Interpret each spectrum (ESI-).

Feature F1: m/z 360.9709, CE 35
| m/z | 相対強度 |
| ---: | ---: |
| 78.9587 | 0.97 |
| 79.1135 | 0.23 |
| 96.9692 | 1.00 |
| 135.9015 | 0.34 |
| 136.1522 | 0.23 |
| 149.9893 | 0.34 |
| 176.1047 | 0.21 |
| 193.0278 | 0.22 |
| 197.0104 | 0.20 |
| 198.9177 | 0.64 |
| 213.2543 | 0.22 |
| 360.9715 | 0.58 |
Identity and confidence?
Likely formula C6H14O12P2 ([M+Na-2H]-, ion C6H12NaO12P2-). Likely class: Organooxygen compounds. This ion alone may not settle the call. It comes off at 91 s.
Peaks: 78.9587: O3P- | 96.9692: H2O4P- | 198.9177: H2NaO7P2- | 360.9715: precursor

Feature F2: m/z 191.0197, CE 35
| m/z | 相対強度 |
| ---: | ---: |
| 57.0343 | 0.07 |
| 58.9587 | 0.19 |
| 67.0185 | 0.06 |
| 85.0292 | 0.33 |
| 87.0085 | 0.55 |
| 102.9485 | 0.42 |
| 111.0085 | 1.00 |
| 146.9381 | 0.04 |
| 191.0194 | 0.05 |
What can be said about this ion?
Citric acid, C6H8O7, [M-H]-, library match (level 2). SMILES O=C(O)CC(O)(CC(=O)O)C(=O)O. Compound class: Organic acids and derivatives / Carboxylic acids and derivatives. It comes off at 90 s.
Peaks: 57.0343: C3H5O- | 67.0185: C4H3O- | 85.0292: C4H5O2- | 87.0085: C3H3O3- | 111.0085: C5H3O3- (loss of CH4O4) | 191.0194: precursor

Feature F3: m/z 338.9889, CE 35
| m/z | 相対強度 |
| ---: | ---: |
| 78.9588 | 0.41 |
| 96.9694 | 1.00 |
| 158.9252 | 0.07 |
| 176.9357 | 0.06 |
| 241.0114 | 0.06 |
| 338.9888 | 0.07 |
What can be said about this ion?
Likely formula C6H14O12P2 ([M-H]-, ion C6H13O12P2-). It comes off at 163 s.
Chance of each structure for C6H14O12P2 [M-H]-: Fosfructose, O=P(O)(O)OCC1OC(O)(COP(=O)(O)O)C(O)C1O 30% | 1,6-di-O-phosphono-fructose, O=C(COP(=O)(O)O)C(O)C(O)C(O)COP(=O)(O)O 14% | Fructose 2,6-bisphosphate, O=P(O)(O)OCC1OC(CO)(OP(=O)(O)O)C(O)C1O 13% | something else 43%
Peaks: 78.9588: O3P- | 96.9694: H2O4P- | 241.0114: C6H10O8P- (loss of H3PO4) | 338.9888: precursor

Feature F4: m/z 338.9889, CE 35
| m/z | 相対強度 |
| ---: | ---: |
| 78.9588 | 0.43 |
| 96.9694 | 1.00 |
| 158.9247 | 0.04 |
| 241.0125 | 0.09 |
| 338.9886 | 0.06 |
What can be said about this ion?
Likely formula C6H14O12P2 ([M-H]-, ion C6H13O12P2-). Likely class: Organooxygen compounds. It comes off at 158 s.
Chance of each structure for C6H14O12P2 [M-H]-: Fosfructose, O=P(O)(O)OCC1OC(O)(COP(=O)(O)O)C(O)C1O 30% | 1,6-di-O-phosphono-fructose, O=C(COP(=O)(O)O)C(O)C(O)C(O)COP(=O)(O)O 14% | Fructose 2,6-bisphosphate, O=P(O)(O)OCC1OC(CO)(OP(=O)(O)O)C(O)C1O 13% | something else 43%
Peaks: 78.9588: O3P- | 96.9694: H2O4P- | 241.0125: C6H10O8P- (loss of H3PO4) | 338.9886: precursor

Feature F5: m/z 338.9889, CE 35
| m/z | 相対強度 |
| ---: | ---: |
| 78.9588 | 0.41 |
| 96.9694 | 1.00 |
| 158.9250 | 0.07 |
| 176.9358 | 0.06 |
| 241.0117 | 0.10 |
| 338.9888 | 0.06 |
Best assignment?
Likely formula C6H14O12P2 ([M-H]-, ion C6H13O12P2-). Likely class: Organooxygen compounds. It comes off at 105 s.
Chance of each structure for C6H14O12P2 [M-H]-: Fosfructose, O=P(O)(O)OCC1OC(O)(COP(=O)(O)O)C(O)C1O 30% | 1,6-di-O-phosphono-fructose, O=C(COP(=O)(O)O)C(O)C(O)C(O)COP(=O)(O)O 14% | Fructose 2,6-bisphosphate, O=P(O)(O)OCC1OC(CO)(OP(=O)(O)O)C(O)C1O 13% | something else 43%
Peaks: 78.9588: O3P- | 96.9694: H2O4P- | 241.0117: C6H10O8P- (loss of H3PO4) | 338.9888: precursor

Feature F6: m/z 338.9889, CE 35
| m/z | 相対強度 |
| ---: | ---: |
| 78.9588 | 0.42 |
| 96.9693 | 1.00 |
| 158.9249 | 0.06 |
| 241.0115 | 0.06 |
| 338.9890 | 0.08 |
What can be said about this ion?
Likely formula C6H14O12P2 ([M-H]-, ion C6H13O12P2-). Likely class: Organooxygen compounds. It comes off at 147 s.
Chance of each structure for C6H14O12P2 [M-H]-: Fosfructose, O=P(O)(O)OCC1OC(O)(COP(=O)(O)O)C(O)C1O 30% | 1,6-di-O-phosphono-fructose, O=C(COP(=O)(O)O)C(O)C(O)C(O)COP(=O)(O)O 14% | Fructose 2,6-bisphosphate, O=P(O)(O)OCC1OC(CO)(OP(=O)(O)O)C(O)C1O 13% | something else 43%
Peaks: 78.9588: O3P- | 96.9693: H2O4P- | 241.0115: C6H10O8P- (loss of H3PO4) | 338.9890: precursor

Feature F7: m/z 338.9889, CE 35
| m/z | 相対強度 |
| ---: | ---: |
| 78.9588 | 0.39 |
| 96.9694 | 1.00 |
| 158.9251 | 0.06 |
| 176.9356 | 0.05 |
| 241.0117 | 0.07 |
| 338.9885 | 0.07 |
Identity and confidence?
Likely formula C6H14O12P2 ([M-H]-, ion C6H13O12P2-). Likely class: Organooxygen compounds. It comes off at 89 s.
Chance of each structure for C6H14O12P2 [M-H]-: Fosfructose, O=P(O)(O)OCC1OC(O)(COP(=O)(O)O)C(O)C1O 30% | 1,6-di-O-phosphono-fructose, O=C(COP(=O)(O)O)C(O)C(O)C(O)COP(=O)(O)O 14% | Fructose 2,6-bisphosphate, O=P(O)(O)OCC1OC(CO)(OP(=O)(O)O)C(O)C1O 13% | something else 43%
Peaks: 78.9588: O3P- | 96.9694: H2O4P- | 241.0117: C6H10O8P- (loss of H3PO4) | 338.9885: precursor

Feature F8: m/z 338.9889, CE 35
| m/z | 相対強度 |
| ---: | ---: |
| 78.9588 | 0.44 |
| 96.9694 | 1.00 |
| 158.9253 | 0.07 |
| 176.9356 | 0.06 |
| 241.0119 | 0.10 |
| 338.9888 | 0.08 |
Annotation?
Likely formula C6H14O12P2 ([M-H]-, ion C6H13O12P2-). It comes off at 94 s.
Chance of each structure for C6H14O12P2 [M-H]-: Fosfructose, O=P(O)(O)OCC1OC(O)(COP(=O)(O)O)C(O)C1O 30% | 1,6-di-O-phosphono-fructose, O=C(COP(=O)(O)O)C(O)C(O)C(O)COP(=O)(O)O 14% | Fructose 2,6-bisphosphate, O=P(O)(O)OCC1OC(CO)(OP(=O)(O)O)C(O)C1O 13% | something else 43%
Peaks: 78.9588: O3P- | 96.9694: H2O4P- | 241.0119: C6H10O8P- (loss of H3PO4) | 338.9888: precursor

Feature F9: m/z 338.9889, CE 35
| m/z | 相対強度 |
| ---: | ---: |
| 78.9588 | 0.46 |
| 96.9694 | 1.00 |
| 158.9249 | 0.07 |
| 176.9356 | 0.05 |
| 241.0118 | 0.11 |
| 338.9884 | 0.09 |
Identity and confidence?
Likely formula C6H14O12P2 ([M-H]-, ion C6H13O12P2-). Likely class: Organooxygen compounds. It comes off at 110 s.
Chance of each structure for C6H14O12P2 [M-H]-: Fosfructose, O=P(O)(O)OCC1OC(O)(COP(=O)(O)O)C(O)C1O 30% | 1,6-di-O-phosphono-fructose, O=C(COP(=O)(O)O)C(O)C(O)C(O)COP(=O)(O)O 14% | Fructose 2,6-bisphosphate, O=P(O)(O)OCC1OC(CO)(OP(=O)(O)O)C(O)C1O 13% | something else 43%
Peaks: 78.9588: O3P- | 96.9694: H2O4P- | 241.0118: C6H10O8P- (loss of H3PO4) | 338.9884: precursor

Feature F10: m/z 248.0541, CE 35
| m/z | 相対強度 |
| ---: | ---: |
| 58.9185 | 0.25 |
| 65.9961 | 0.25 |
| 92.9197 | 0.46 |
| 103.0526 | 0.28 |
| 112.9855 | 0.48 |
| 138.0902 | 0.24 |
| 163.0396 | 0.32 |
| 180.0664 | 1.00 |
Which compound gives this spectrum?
The ion is C10H11NNaO5-. Likely class: Carboxylic acids and derivatives. This ion alone may not settle the call. It comes off at 151 s.
Peaks: 65.9961: CHNNaO- | 112.9855: C2H2NaO4- | 163.0396: C9H7O3- (loss of CH4NNaO2) | 180.0664: C9H10NO3- (loss of CHNaO2)

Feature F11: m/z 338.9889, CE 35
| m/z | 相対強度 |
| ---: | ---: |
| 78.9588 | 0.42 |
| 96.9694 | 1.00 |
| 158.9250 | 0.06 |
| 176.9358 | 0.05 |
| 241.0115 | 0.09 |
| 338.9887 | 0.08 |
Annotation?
Likely formula C6H14O12P2 ([M-H]-, ion C6H13O12P2-). Likely class: Organooxygen compounds. It comes off at 136 s.
Chance of each structure for C6H14O12P2 [M-H]-: Fosfructose, O=P(O)(O)OCC1OC(O)(COP(=O)(O)O)C(O)C1O 30% | 1,6-di-O-phosphono-fructose, O=C(COP(=O)(O)O)C(O)C(O)C(O)COP(=O)(O)O 14% | Fructose 2,6-bisphosphate, O=P(O)(O)OCC1OC(CO)(OP(=O)(O)O)C(O)C1O 13% | something else 43%
Peaks: 78.9588: O3P- | 96.9694: H2O4P- | 241.0115: C6H10O8P- (loss of H3PO4) | 338.9887: precursor

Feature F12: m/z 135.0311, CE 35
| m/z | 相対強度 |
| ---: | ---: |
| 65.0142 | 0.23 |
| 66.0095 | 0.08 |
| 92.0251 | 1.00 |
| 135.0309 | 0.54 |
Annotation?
The ion is C5H3N4O-. Likely class: Imidazopyrimidines. It comes off at 109 s.
Peaks: 65.0142: C3HN2- (loss of C2H2N2O) | 92.0251: C4H2N3- (loss of HNCO) | 135.0309: precursor

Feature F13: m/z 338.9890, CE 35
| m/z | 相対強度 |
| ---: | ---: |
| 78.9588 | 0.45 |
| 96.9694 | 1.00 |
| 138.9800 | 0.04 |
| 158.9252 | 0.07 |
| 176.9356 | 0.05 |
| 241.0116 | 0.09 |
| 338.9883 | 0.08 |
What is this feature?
Likely formula C6H14O12P2 ([M-H]-, ion C6H13O12P2-). Likely class: Organooxygen compounds. It comes off at 80 s.
Chance of each structure for C6H14O12P2 [M-H]-: Fosfructose, O=P(O)(O)OCC1OC(O)(COP(=O)(O)O)C(O)C1O 30% | 1,6-di-O-phosphono-fructose, O=C(COP(=O)(O)O)C(O)C(O)C(O)COP(=O)(O)O 14% | Fructose 2,6-bisphosphate, O=P(O)(O)OCC1OC(CO)(OP(=O)(O)O)C(O)C1O 13% | something else 43%
Peaks: 78.9588: O3P- | 96.9694: H2O4P- | 138.9800: C2H4O5P- | 241.0116: C6H10O8P- (loss of H3PO4) | 338.9883: precursor

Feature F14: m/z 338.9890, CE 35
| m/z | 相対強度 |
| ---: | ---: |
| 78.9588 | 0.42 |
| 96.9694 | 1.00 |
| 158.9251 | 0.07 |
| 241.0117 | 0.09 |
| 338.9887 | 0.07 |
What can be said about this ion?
Likely formula C6H14O12P2 ([M-H]-, ion C6H13O12P2-). Likely class: Organooxygen compounds. It comes off at 168 s.
Chance of each structure for C6H14O12P2 [M-H]-: Fosfructose, O=P(O)(O)OCC1OC(O)(COP(=O)(O)O)C(O)C1O 30% | 1,6-di-O-phosphono-fructose, O=C(COP(=O)(O)O)C(O)C(O)C(O)COP(=O)(O)O 14% | Fructose 2,6-bisphosphate, O=P(O)(O)OCC1OC(CO)(OP(=O)(O)O)C(O)C1O 13% | something else 43%
Peaks: 78.9588: O3P- | 96.9694: H2O4P- | 241.0117: C6H10O8P- (loss of H3PO4) | 338.9887: precursor

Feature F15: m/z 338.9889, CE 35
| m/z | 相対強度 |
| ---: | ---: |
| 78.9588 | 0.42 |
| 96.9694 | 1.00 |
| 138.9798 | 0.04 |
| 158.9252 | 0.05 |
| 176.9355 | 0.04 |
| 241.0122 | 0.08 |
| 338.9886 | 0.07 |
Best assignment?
Likely formula C6H14O12P2 ([M-H]-, ion C6H13O12P2-). Likely class: Organooxygen compounds. It comes off at 120 s.
Chance of each structure for C6H14O12P2 [M-H]-: Fosfructose, O=P(O)(O)OCC1OC(O)(COP(=O)(O)O)C(O)C1O 30% | 1,6-di-O-phosphono-fructose, O=C(COP(=O)(O)O)C(O)C(O)C(O)COP(=O)(O)O 14% | Fructose 2,6-bisphosphate, O=P(O)(O)OCC1OC(CO)(OP(=O)(O)O)C(O)C1O 13% | something else 43%
Peaks: 78.9588: O3P- | 96.9694: H2O4P- | 138.9798: C2H4O5P- | 241.0122: C6H10O8P- (loss of H3PO4) | 338.9886: precursor

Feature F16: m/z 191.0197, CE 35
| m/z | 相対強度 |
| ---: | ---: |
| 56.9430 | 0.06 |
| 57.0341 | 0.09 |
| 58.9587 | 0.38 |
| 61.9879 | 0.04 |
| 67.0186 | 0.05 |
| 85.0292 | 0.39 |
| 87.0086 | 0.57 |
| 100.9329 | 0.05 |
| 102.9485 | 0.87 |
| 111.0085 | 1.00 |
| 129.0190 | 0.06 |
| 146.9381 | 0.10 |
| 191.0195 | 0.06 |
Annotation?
[M-H]- of C6H8O7: Citric acid, O=C(O)CC(O)(CC(=O)O)C(=O)O. It comes off at 101 s.
Chance of each structure for C6H8O7 [M-H]-: Citric acid, O=C(O)CC(O)(CC(=O)O)C(=O)O 95% | something else 5%
Peaks: 57.0341: C3H5O- | 67.0186: C4H3O- | 85.0292: C4H5O2- | 87.0086: C3H3O3- | 111.0085: C5H3O3- (loss of CH4O4) | 129.0190: C5H5O4- (loss of CH2O3) | 191.0195: precursor

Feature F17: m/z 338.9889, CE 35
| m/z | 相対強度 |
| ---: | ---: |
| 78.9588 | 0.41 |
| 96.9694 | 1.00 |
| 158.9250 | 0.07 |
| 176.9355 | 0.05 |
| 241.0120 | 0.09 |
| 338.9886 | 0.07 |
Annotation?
Likely formula C6H14O12P2 ([M-H]-, ion C6H13O12P2-). Likely class: Organooxygen compounds. It comes off at 99 s.
Chance of each structure for C6H14O12P2 [M-H]-: Fosfructose, O=P(O)(O)OCC1OC(O)(COP(=O)(O)O)C(O)C1O 30% | 1,6-di-O-phosphono-fructose, O=C(COP(=O)(O)O)C(O)C(O)C(O)COP(=O)(O)O 14% | Fructose 2,6-bisphosphate, O=P(O)(O)OCC1OC(CO)(OP(=O)(O)O)C(O)C1O 13% | something else 43%
Peaks: 78.9588: O3P- | 96.9694: H2O4P- | 241.0120: C6H10O8P- (loss of H3PO4) | 338.9886: precursor

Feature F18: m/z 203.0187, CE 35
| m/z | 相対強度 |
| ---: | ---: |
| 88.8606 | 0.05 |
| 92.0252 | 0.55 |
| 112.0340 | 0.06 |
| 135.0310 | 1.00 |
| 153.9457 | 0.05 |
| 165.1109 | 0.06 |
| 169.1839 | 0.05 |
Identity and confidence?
Likely formula C5H4N4O ([M-H+HCOONa]-, ion C6H4N4NaO3-). Likely class: Imidazopyrimidines. This ion alone may not settle the call. It comes off at 110 s.
Peaks: 92.0252: C4H2N3- | 135.0310: C5H3N4O- (loss of CHNaO2)

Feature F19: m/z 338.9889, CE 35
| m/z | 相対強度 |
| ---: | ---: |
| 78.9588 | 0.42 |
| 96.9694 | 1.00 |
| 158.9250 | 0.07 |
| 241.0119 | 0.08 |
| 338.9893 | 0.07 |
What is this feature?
Likely formula C6H14O12P2 ([M-H]-, ion C6H13O12P2-). It comes off at 153 s.
Chance of each structure for C6H14O12P2 [M-H]-: Fosfructose, O=P(O)(O)OCC1OC(O)(COP(=O)(O)O)C(O)C1O 30% | 1,6-di-O-phosphono-fructose, O=C(COP(=O)(O)O)C(O)C(O)C(O)COP(=O)(O)O 14% | Fructose 2,6-bisphosphate, O=P(O)(O)OCC1OC(CO)(OP(=O)(O)O)C(O)C1O 13% | something else 43%
Peaks: 78.9588: O3P- | 96.9694: H2O4P- | 241.0119: C6H10O8P- (loss of H3PO4) | 338.9893: precursor

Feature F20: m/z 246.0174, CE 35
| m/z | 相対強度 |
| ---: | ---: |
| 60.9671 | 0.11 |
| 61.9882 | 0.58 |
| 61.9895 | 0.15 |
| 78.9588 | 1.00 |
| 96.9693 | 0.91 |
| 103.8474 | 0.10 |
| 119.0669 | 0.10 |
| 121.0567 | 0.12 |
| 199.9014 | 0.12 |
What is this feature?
The ion is C8H9NO6P-. It comes off at 129 s.
Peaks: 78.9588: O3P- | 96.9693: H2O4P-

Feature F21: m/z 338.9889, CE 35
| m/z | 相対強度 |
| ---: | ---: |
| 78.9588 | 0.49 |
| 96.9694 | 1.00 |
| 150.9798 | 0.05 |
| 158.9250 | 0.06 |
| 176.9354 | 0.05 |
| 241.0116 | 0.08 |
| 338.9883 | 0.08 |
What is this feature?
Likely formula C6H14O12P2 ([M-H]-, ion C6H13O12P2-). Likely class: Organooxygen compounds. It comes off at 142 s.
Chance of each structure for C6H14O12P2 [M-H]-: Fosfructose, O=P(O)(O)OCC1OC(O)(COP(=O)(O)O)C(O)C1O 30% | 1,6-di-O-phosphono-fructose, O=C(COP(=O)(O)O)C(O)C(O)C(O)COP(=O)(O)O 14% | Fructose 2,6-bisphosphate, O=P(O)(O)OCC1OC(CO)(OP(=O)(O)O)C(O)C1O 13% | something else 43%
Peaks: 78.9588: O3P- | 96.9694: H2O4P- | 150.9798: C3H4O5P- | 241.0116: C6H10O8P- (loss of H3PO4) | 338.9883: precursor

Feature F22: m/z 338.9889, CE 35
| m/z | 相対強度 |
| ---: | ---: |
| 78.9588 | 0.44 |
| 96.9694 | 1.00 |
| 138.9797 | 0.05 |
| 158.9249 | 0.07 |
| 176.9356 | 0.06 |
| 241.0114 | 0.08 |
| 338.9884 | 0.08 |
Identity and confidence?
Likely formula C6H14O12P2 ([M-H]-, ion C6H13O12P2-). It comes off at 115 s.
Chance of each structure for C6H14O12P2 [M-H]-: Fosfructose, O=P(O)(O)OCC1OC(O)(COP(=O)(O)O)C(O)C1O 30% | 1,6-di-O-phosphono-fructose, O=C(COP(=O)(O)O)C(O)C(O)C(O)COP(=O)(O)O 14% | Fructose 2,6-bisphosphate, O=P(O)(O)OCC1OC(CO)(OP(=O)(O)O)C(O)C1O 13% | something else 43%
Peaks: 78.9588: O3P- | 96.9694: H2O4P- | 138.9797: C2H4O5P- | 241.0114: C6H10O8P- (loss of H3PO4) | 338.9884: precursor

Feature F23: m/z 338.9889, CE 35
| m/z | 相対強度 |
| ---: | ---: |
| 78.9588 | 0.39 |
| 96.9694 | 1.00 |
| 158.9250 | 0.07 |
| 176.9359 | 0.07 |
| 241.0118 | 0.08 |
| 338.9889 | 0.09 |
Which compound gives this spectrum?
Likely formula C6H14O12P2 ([M-H]-, ion C6H13O12P2-). It comes off at 131 s.
Chance of each structure for C6H14O12P2 [M-H]-: Fosfructose, O=P(O)(O)OCC1OC(O)(COP(=O)(O)O)C(O)C1O 30% | 1,6-di-O-phosphono-fructose, O=C(COP(=O)(O)O)C(O)C(O)C(O)COP(=O)(O)O 14% | Fructose 2,6-bisphosphate, O=P(O)(O)OCC1OC(CO)(OP(=O)(O)O)C(O)C1O 13% | something else 43%
Peaks: 78.9588: O3P- | 96.9694: H2O4P- | 241.0118: C6H10O8P- (loss of H3PO4) | 338.9889: precursor

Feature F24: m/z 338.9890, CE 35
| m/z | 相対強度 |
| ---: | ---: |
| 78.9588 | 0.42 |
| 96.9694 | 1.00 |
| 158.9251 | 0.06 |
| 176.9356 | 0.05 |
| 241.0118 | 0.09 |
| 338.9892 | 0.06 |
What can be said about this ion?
Likely formula C6H14O12P2 ([M-H]-, ion C6H13O12P2-). Likely class: Organooxygen compounds. It comes off at 126 s.
Chance of each structure for C6H14O12P2 [M-H]-: Fosfructose, O=P(O)(O)OCC1OC(O)(COP(=O)(O)O)C(O)C1O 30% | 1,6-di-O-phosphono-fructose, O=C(COP(=O)(O)O)C(O)C(O)C(O)COP(=O)(O)O 14% | Fructose 2,6-bisphosphate, O=P(O)(O)OCC1OC(CO)(OP(=O)(O)O)C(O)C1O 13% | something else 43%
Peaks: 78.9588: O3P- | 96.9694: H2O4P- | 241.0118: C6H10O8P- (loss of H3PO4) | 338.9892: precursor

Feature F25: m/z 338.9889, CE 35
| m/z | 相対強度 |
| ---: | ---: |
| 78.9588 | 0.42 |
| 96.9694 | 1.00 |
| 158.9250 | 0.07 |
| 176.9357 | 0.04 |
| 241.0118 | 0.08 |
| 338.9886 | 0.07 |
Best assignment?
Likely formula C6H14O12P2 ([M-H]-, ion C6H13O12P2-). Likely class: Organooxygen compounds. It comes off at 85 s.
Chance of each structure for C6H14O12P2 [M-H]-: Fosfructose, O=P(O)(O)OCC1OC(O)(COP(=O)(O)O)C(O)C1O 30% | 1,6-di-O-phosphono-fructose, O=C(COP(=O)(O)O)C(O)C(O)C(O)COP(=O)(O)O 14% | Fructose 2,6-bisphosphate, O=P(O)(O)OCC1OC(CO)(OP(=O)(O)O)C(O)C1O 13% | something else 43%
Peaks: 78.9588: O3P- | 96.9694: H2O4P- | 241.0118: C6H10O8P- (loss of H3PO4) | 338.9886: precursor

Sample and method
Species: Vibrio cholerae
Acquired on: Thermo Fusion Orbitrap
Study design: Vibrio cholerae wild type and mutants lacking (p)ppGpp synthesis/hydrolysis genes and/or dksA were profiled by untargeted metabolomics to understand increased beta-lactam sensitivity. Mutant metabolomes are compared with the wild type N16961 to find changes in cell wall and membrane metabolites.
Strain: N16961 background
Material: bacterial cells
Method: rp neg
Data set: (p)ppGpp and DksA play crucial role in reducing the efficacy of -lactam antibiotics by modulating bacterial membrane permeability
